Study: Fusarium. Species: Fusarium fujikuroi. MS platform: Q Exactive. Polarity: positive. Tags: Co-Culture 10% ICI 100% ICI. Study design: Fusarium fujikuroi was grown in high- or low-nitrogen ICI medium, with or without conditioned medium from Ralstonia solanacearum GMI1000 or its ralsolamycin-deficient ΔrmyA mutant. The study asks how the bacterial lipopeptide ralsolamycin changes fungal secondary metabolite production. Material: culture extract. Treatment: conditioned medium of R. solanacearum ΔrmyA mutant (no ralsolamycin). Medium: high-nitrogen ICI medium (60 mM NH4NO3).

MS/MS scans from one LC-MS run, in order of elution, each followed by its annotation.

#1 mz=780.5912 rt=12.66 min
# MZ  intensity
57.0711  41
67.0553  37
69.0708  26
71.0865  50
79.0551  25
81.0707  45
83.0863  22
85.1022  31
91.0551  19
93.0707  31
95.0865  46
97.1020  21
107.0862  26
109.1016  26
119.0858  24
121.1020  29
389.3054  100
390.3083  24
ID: Composition C45H83NO7P+; not identified further. Likely class: Glycerophospholipids.
Peak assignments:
  57.0711 = C4H9+
  67.0553 = C5H7+
  69.0708 = C5H9+
  71.0865 = C5H11+
  79.0551 = C6H7+
  81.0707 = C6H9+
  83.0863 = C6H11+
  85.1022 = C6H13+
  91.0551 = C7H7+
  93.0707 = C7H9+
  95.0865 = C7H11+
  97.1020 = C7H13+
  107.0862 = C8H11+
  109.1016 = C8H13+
  119.0858 = C9H11+
  121.1020 = C9H13+
  389.3054 = C25H41O3+

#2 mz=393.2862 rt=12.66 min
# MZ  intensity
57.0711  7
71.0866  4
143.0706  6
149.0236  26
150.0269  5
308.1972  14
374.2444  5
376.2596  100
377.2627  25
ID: Tentative composition C21H37N4O3+.
Peak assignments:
  57.0711 = C4H9+
  71.0866 = C5H11+
  149.0236 = C8H5O3+
  308.1972 = C16H26N3O3+
  376.2596 = C21H34N3O3+
Chance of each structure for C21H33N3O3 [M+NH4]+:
  25% CC(C)(C)C(=O)Nc1cc(NC(=O)C(C)(C)C)cc(NC(=O)C(C)(C)C)c1
  75% none of these

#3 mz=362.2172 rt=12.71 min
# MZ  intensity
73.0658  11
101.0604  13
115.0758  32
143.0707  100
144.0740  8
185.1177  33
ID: Ion C17H32NO7+, likely [M+NH4]+ of C17H28O7; structure open.
Peak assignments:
  73.0658 = C4H9O+
  101.0604 = C5H9O2+
  115.0758 = C6H11O2+
  185.1177 = C10H17O3+

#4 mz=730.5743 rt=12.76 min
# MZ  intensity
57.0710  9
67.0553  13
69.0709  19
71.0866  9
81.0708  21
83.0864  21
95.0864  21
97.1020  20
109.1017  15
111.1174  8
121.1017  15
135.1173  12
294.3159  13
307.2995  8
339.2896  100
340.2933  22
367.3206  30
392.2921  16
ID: Composition C41H81NO7P+; not identified further. Likely class: Glycerophospholipids.
Peak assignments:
  57.0710 = C4H9+
  67.0553 = C5H7+
  69.0709 = C5H9+
  71.0866 = C5H11+
  81.0708 = C6H9+
  83.0864 = C6H11+
  95.0864 = C7H11+
  97.1020 = C7H13+
  109.1017 = C8H13+
  111.1174 = C8H15+
  121.1017 = C9H13+
  135.1173 = C10H15+
  294.3159 = C20H40N+
  307.2995 = C21H39O+
  339.2896 = C21H39O3+
  367.3206 = C23H43O3+
  392.2921 = C20H43NO4P+

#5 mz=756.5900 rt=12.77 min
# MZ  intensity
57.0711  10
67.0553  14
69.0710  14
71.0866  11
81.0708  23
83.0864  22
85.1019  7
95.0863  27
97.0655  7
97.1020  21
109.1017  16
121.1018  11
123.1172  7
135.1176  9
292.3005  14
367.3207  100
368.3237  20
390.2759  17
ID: Ion C43H83NO7P+, likely [M+H]+ of C43H82NO7P; structure open. Likely class: Glycerophospholipids.
Peak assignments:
  57.0711 = C4H9+
  67.0553 = C5H7+
  69.0710 = C5H9+
  71.0866 = C5H11+
  81.0708 = C6H9+
  83.0864 = C6H11+
  85.1019 = C6H13+
  95.0863 = C7H11+
  97.0655 = C6H9O+
  97.1020 = C7H13+
  109.1017 = C8H13+
  121.1018 = C9H13+
  123.1172 = C9H15+
  135.1176 = C10H15+
  292.3005 = C20H38N+
  367.3207 = C23H43O3+
  390.2759 = C20H41NO4P+

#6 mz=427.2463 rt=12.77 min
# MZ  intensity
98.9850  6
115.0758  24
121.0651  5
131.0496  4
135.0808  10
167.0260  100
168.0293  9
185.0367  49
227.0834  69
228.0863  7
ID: Unassigned.

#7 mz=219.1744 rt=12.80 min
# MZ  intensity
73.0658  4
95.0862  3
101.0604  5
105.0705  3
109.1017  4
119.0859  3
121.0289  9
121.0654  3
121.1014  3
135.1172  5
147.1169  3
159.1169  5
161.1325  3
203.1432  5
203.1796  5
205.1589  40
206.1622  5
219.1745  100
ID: Composition C15H23O+; not identified further.
Peak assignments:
  73.0658 = C4H9O+
  95.0862 = C7H11+
  105.0705 = C8H9+
  109.1017 = C8H13+
  119.0859 = C9H11+
  121.0654 = C8H9O+
  121.1014 = C9H13+
  135.1172 = C10H15+
  147.1169 = C11H15+
  159.1169 = C12H15+
  161.1325 = C12H17+
  203.1432 = C14H19O+
  205.1589 = C14H21O+
  219.1745 = C15H23O+ (precursor)
Chance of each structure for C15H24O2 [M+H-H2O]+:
  12% 2,6-di-tert-butyl-4-methoxyphenol, COc1cc(C(C)(C)C)c(O)c(C(C)(C)C)c1
  10% 3,5-Di-tert-butyl-4-hydroxybenzyl alcohol, CC(C)(C)c1cc(CO)cc(C(C)(C)C)c1O
  78% none of these

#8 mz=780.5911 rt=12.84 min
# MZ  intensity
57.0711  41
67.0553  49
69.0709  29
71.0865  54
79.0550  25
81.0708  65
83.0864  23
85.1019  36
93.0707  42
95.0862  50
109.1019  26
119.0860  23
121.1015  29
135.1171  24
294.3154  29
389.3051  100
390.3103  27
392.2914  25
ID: Composition C45H83NO7P+; not identified further. Likely class: Glycerophospholipids.
Peak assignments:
  57.0711 = C4H9+
  67.0553 = C5H7+
  69.0709 = C5H9+
  71.0865 = C5H11+
  79.0550 = C6H7+
  81.0708 = C6H9+
  83.0864 = C6H11+
  85.1019 = C6H13+
  93.0707 = C7H9+
  95.0862 = C7H11+
  109.1019 = C8H13+
  119.0860 = C9H11+
  121.1015 = C9H13+
  135.1171 = C10H15+
  294.3154 = C20H40N+
  389.3051 = C25H41O3+
  392.2914 = C20H43NO4P+

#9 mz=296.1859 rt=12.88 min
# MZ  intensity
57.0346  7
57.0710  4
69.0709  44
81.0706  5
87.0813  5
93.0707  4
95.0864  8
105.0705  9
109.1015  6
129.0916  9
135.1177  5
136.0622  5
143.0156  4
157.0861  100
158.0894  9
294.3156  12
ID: Ion C16H26NO4+, likely [M+NH4]+ of C16H22O4; structure open.
Peak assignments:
  57.0346 = C3H5O+
  57.0710 = C4H9+
  69.0709 = C5H9+
  81.0706 = C6H9+
  87.0813 = C5H11O+
  93.0707 = C7H9+
  95.0864 = C7H11+
  105.0705 = C8H9+
  109.1015 = C8H13+
  129.0916 = C7H13O2+
  135.1177 = C10H15+
  157.0861 = C8H13O3+

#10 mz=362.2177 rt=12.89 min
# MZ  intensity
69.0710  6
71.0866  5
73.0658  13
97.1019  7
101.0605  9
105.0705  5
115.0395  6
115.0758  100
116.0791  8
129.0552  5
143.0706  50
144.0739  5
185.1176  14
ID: Ion C17H32NO7+, likely [M+NH4]+ of C17H28O7; structure open.
Peak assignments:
  69.0710 = C5H9+
  71.0866 = C5H11+
  73.0658 = C4H9O+
  97.1019 = C7H13+
  101.0605 = C5H9O2+
  105.0705 = C8H9+
  115.0395 = C5H7O3+
  115.0758 = C6H11O2+
  129.0552 = C6H9O3+
  185.1176 = C10H17O3+

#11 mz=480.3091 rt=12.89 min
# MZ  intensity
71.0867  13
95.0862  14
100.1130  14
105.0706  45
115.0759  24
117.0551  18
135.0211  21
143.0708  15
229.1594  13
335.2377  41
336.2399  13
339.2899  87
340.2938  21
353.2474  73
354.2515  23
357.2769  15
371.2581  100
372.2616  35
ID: [M+H]+ of LPE 18:1, C23H46NO7P (rule-based lipid annotation). The chain is known only by its carbons and double bonds.
Peak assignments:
  71.0867 = C5H11+
  95.0862 = C7H11+
  100.1130 = C6H14N+
  105.0706 = C8H9+
  115.0759 = C6H11O2+
  117.0551 = C5H9O3+
  135.0211 = C4H8O3P+
  229.1594 = C16H21O+
  335.2377 = C17H36O4P+
  339.2899 = C21H39O3+
  353.2474 = C17H38O5P+
  371.2581 = C17H40O6P+

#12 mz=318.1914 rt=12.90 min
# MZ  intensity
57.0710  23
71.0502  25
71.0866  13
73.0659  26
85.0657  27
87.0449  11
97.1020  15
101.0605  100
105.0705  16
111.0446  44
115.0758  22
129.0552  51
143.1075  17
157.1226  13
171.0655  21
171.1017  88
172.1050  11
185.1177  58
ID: Ion C15H28NO6+, likely [M+NH4]+ of C15H24O6; structure open.
Peak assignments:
  57.0710 = C4H9+
  71.0502 = C4H7O+
  71.0866 = C5H11+
  73.0659 = C4H9O+
  85.0657 = C5H9O+
  87.0449 = C4H7O2+
  97.1020 = C7H13+
  101.0605 = C5H9O2+
  105.0705 = C8H9+
  111.0446 = C6H7O2+
  115.0758 = C6H11O2+
  129.0552 = C6H9O3+
  143.1075 = C8H15O2+
  157.1226 = C9H17O2+
  171.0655 = C8H11O4+
  171.1017 = C9H15O3+
  185.1177 = C10H17O3+

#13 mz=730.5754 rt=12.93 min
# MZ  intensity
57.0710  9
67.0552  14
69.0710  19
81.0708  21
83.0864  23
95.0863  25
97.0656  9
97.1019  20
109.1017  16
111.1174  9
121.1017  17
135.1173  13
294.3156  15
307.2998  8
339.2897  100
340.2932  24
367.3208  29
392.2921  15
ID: Composition C41H81NO7P+; not identified further. Likely class: Glycerophospholipids.
Peak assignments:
  57.0710 = C4H9+
  67.0552 = C5H7+
  69.0710 = C5H9+
  81.0708 = C6H9+
  83.0864 = C6H11+
  95.0863 = C7H11+
  97.0656 = C6H9O+
  97.1019 = C7H13+
  109.1017 = C8H13+
  111.1174 = C8H15+
  121.1017 = C9H13+
  135.1173 = C10H15+
  294.3156 = C20H40N+
  307.2998 = C21H39O+
  339.2897 = C21H39O3+
  367.3208 = C23H43O3+
  392.2921 = C20H43NO4P+

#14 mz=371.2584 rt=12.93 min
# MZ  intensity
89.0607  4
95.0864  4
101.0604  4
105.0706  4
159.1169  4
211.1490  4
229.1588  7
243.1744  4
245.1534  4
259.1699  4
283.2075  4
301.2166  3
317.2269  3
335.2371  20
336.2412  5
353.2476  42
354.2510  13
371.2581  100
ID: Composition C24H35O3+; not identified further. Likely class: Steroids and steroid derivatives. May be an in-source fragment.
Peak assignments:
  95.0864 = C7H11+
  101.0604 = C5H9O2+
  105.0706 = C8H9+
  159.1169 = C12H15+
  211.1490 = C16H19+
  229.1588 = C16H21O+
  243.1744 = C17H23O+
  245.1534 = C16H21O2+
  259.1699 = C17H23O2+
  283.2075 = C20H27O+
  301.2166 = C20H29O2+
  317.2269 = C24H29+
  335.2371 = C24H31O+
  353.2476 = C24H33O2+
  371.2581 = C24H35O3+ (precursor)

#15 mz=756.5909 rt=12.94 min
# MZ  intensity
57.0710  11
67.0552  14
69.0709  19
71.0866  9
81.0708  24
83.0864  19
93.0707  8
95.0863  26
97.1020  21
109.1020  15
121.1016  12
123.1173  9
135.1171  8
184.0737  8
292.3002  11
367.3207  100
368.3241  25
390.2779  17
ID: Ion C43H83NO7P+, likely [M+H]+ of C43H82NO7P; structure open. Likely class: Glycerophospholipids.
Peak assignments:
  57.0710 = C4H9+
  67.0552 = C5H7+
  69.0709 = C5H9+
  71.0866 = C5H11+
  81.0708 = C6H9+
  83.0864 = C6H11+
  93.0707 = C7H9+
  95.0863 = C7H11+
  97.1020 = C7H13+
  109.1020 = C8H13+
  121.1016 = C9H13+
  123.1173 = C9H15+
  135.1171 = C10H15+
  184.0737 = C5H15NO4P+
  292.3002 = C20H38N+
  367.3207 = C23H43O3+
  390.2779 = C20H41NO4P+

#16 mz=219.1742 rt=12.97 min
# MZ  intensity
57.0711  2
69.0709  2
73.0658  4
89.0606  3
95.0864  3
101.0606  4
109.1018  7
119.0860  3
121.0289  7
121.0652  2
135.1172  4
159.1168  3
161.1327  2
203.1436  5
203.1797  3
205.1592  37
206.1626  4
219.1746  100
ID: Composition C15H23O+; not identified further.
Peak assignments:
  57.0711 = C4H9+
  69.0709 = C5H9+
  73.0658 = C4H9O+
  95.0864 = C7H11+
  109.1018 = C8H13+
  119.0860 = C9H11+
  121.0652 = C8H9O+
  135.1172 = C10H15+
  159.1168 = C12H15+
  161.1327 = C12H17+
  203.1436 = C14H19O+
  205.1592 = C14H21O+
  219.1746 = C15H23O+ (precursor)
Chance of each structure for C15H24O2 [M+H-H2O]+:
  12% 2,6-di-tert-butyl-4-methoxyphenol, COc1cc(C(C)(C)C)c(O)c(C(C)(C)C)c1
  10% 3,5-Di-tert-butyl-4-hydroxybenzyl alcohol, CC(C)(C)c1cc(CO)cc(C(C)(C)C)c1O
  78% none of these

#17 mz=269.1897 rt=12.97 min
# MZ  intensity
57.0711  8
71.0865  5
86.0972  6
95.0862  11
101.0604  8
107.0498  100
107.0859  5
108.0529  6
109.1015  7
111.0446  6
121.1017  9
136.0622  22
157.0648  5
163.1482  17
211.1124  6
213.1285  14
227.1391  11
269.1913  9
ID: Composition C19H25O+; not identified further.
Peak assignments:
  57.0711 = C4H9+
  71.0865 = C5H11+
  95.0862 = C7H11+
  107.0498 = C7H7O+
  107.0859 = C8H11+
  109.1015 = C8H13+
  121.1017 = C9H13+
  157.0648 = C11H9O+
  163.1482 = C12H19+
  211.1124 = C15H15O+
  213.1285 = C15H17O+
  269.1913 = C19H25O+ (precursor)

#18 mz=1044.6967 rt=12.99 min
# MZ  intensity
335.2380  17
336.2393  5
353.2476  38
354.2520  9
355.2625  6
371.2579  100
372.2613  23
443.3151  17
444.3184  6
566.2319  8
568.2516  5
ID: Not annotated.

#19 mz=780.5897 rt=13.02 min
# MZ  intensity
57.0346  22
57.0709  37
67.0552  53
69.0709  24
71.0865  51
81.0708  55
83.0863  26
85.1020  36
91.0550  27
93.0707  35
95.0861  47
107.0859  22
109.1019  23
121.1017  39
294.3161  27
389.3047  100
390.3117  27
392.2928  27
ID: Composition C45H83NO7P+; not identified further.
Peak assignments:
  57.0346 = C3H5O+
  57.0709 = C4H9+
  67.0552 = C5H7+
  69.0709 = C5H9+
  71.0865 = C5H11+
  81.0708 = C6H9+
  83.0863 = C6H11+
  85.1020 = C6H13+
  91.0550 = C7H7+
  93.0707 = C7H9+
  95.0861 = C7H11+
  107.0859 = C8H11+
  109.1019 = C8H13+
  121.1017 = C9H13+
  294.3161 = C20H40N+
  389.3047 = C25H41O3+
  390.3117 = C25H42O3+•
  392.2928 = C20H43NO4P+

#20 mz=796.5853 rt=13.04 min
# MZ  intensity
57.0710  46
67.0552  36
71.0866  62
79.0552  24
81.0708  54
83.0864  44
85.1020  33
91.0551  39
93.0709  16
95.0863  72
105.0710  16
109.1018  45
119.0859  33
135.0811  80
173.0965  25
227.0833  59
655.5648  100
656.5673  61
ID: [M+H]+ of PE 40:4, C45H82NO8P (rule-based lipid annotation).
Peak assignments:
  57.0710 = C4H9+
  67.0552 = C5H7+
  71.0866 = C5H11+
  79.0552 = C6H7+
  81.0708 = C6H9+
  83.0864 = C6H11+
  85.1020 = C6H13+
  91.0551 = C7H7+
  93.0709 = C7H9+
  95.0863 = C7H11+
  105.0710 = C8H9+
  109.1018 = C8H13+
  119.0859 = C9H11+
  135.0811 = C9H11O+
  173.0965 = C12H13O+
  227.0833 = C11H16O3P+
  655.5648 = C43H75O4+

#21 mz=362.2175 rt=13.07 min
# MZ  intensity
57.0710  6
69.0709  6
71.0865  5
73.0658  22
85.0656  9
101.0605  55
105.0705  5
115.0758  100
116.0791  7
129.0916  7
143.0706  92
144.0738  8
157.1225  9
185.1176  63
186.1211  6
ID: Ion C17H32NO7+, likely [M+NH4]+ of C17H28O7; structure open.
Peak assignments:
  57.0710 = C4H9+
  69.0709 = C5H9+
  71.0865 = C5H11+
  73.0658 = C4H9O+
  85.0656 = C5H9O+
  101.0605 = C5H9O2+
  105.0705 = C8H9+
  115.0758 = C6H11O2+
  129.0916 = C7H13O2+
  157.1225 = C9H17O2+
  185.1176 = C10H17O3+

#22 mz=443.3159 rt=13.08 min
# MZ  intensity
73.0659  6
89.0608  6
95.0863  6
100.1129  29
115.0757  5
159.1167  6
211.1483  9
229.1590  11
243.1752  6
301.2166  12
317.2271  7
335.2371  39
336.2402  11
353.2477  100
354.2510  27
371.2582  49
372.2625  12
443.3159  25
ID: Composition C28H43O4+; not identified further.
Peak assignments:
  73.0659 = C4H9O+
  95.0863 = C7H11+
  115.0757 = C6H11O2+
  159.1167 = C12H15+
  211.1483 = C16H19+
  229.1590 = C16H21O+
  243.1752 = C17H23O+
  301.2166 = C20H29O2+
  353.2477 = C24H33O2+
  371.2582 = C24H35O3+
  443.3159 = C28H43O4+ (precursor)

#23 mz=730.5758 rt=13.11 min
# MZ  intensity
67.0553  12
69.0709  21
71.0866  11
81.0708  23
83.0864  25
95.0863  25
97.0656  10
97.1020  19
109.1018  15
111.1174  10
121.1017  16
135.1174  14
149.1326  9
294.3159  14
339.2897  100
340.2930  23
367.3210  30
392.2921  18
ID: Composition C41H81NO7P+; not identified further. Likely class: Glycerophospholipids.
Peak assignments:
  67.0553 = C5H7+
  69.0709 = C5H9+
  71.0866 = C5H11+
  81.0708 = C6H9+
  83.0864 = C6H11+
  95.0863 = C7H11+
  97.0656 = C6H9O+
  97.1020 = C7H13+
  109.1018 = C8H13+
  111.1174 = C8H15+
  121.1017 = C9H13+
  135.1174 = C10H15+
  149.1326 = C11H17+
  294.3159 = C20H40N+
  339.2897 = C21H39O3+
  367.3210 = C23H43O3+
  392.2921 = C20H43NO4P+

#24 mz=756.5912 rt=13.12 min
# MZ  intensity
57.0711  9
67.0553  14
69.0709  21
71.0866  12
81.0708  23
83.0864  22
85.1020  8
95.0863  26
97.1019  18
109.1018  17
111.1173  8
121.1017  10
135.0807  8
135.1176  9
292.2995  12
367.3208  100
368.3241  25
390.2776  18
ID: Ion C43H83NO7P+, likely [M+H]+ of C43H82NO7P; structure open.
Peak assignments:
  57.0711 = C4H9+
  67.0553 = C5H7+
  69.0709 = C5H9+
  71.0866 = C5H11+
  81.0708 = C6H9+
  83.0864 = C6H11+
  85.1020 = C6H13+
  95.0863 = C7H11+
  97.1019 = C7H13+
  109.1018 = C8H13+
  111.1173 = C8H15+
  121.1017 = C9H13+
  135.0807 = C9H11O+
  135.1176 = C10H15+
  292.2995 = C20H38N+
  367.3208 = C23H43O3+
  390.2776 = C20H41NO4P+

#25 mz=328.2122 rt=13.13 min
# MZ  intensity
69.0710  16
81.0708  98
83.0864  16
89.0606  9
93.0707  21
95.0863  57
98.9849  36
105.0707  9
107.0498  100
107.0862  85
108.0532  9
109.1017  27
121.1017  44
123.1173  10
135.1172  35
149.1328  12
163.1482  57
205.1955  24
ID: Composition C17H30NO5+; not identified further.
Peak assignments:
  69.0710 = C5H9+
  81.0708 = C6H9+
  83.0864 = C6H11+
  93.0707 = C7H9+
  95.0863 = C7H11+
  105.0707 = C8H9+
  107.0498 = C7H7O+
  107.0862 = C8H11+
  109.1017 = C8H13+
  121.1017 = C9H13+
  123.1173 = C9H15+
  135.1172 = C10H15+
  149.1328 = C11H17+
  163.1482 = C12H19+
  205.1955 = C15H25+

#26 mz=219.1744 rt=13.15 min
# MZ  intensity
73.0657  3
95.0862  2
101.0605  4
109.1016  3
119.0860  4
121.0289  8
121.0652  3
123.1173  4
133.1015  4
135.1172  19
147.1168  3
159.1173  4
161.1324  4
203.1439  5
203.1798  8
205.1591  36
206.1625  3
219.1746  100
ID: Composition C15H23O+; not identified further.
Peak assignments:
  73.0657 = C4H9O+
  95.0862 = C7H11+
  109.1016 = C8H13+
  119.0860 = C9H11+
  121.0652 = C8H9O+
  123.1173 = C9H15+
  133.1015 = C10H13+
  135.1172 = C10H15+
  147.1168 = C11H15+
  159.1173 = C12H15+
  161.1324 = C12H17+
  203.1439 = C14H19O+
  205.1591 = C14H21O+
  219.1746 = C15H23O+ (precursor)
Chance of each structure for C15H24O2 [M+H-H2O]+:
  12% 2,6-di-tert-butyl-4-methoxyphenol, COc1cc(C(C)(C)C)c(O)c(C(C)(C)C)c1
  10% 3,5-Di-tert-butyl-4-hydroxybenzyl alcohol, CC(C)(C)c1cc(CO)cc(C(C)(C)C)c1O
  78% none of these

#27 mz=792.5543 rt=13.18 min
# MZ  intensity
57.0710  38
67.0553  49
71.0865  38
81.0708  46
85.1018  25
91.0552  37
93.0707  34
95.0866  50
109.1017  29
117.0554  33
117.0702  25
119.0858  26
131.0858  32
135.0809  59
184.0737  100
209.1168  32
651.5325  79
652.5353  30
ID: Composition C45H79NO8P+; not identified further. Likely class: Glycerophospholipids.
Peak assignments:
  57.0710 = C4H9+
  67.0553 = C5H7+
  71.0865 = C5H11+
  81.0708 = C6H9+
  85.1018 = C6H13+
  91.0552 = C7H7+
  93.0707 = C7H9+
  95.0866 = C7H11+
  109.1017 = C8H13+
  117.0554 = C5H9O3+
  117.0702 = C9H9+
  119.0858 = C9H11+
  131.0858 = C10H11+
  135.0809 = C9H11O+
  184.0737 = C5H15NO4P+
  209.1168 = C12H17O3+

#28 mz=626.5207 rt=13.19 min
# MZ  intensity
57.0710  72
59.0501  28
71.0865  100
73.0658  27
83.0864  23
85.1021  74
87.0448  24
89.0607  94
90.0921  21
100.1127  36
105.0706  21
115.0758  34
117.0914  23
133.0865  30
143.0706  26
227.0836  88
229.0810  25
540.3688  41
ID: Composition C33H72NO9+; not identified further. Likely class: Organooxygen compounds.
Peak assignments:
  57.0710 = C4H9+
  59.0501 = C3H7O+
  71.0865 = C5H11+
  73.0658 = C4H9O+
  83.0864 = C6H11+
  85.1021 = C6H13+
  87.0448 = C4H7O2+
  105.0706 = C8H9+
  115.0758 = C6H11O2+
  117.0914 = C6H13O2+

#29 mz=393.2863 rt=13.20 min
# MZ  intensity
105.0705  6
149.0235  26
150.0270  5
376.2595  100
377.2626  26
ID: Tentative composition C21H37N4O3+.
Peak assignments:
  105.0705 = C8H9+
  149.0235 = C8H5O3+
  376.2595 = C21H34N3O3+
Chance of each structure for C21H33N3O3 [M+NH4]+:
  25% CC(C)(C)C(=O)Nc1cc(NC(=O)C(C)(C)C)cc(NC(=O)C(C)(C)C)c1
  75% none of these
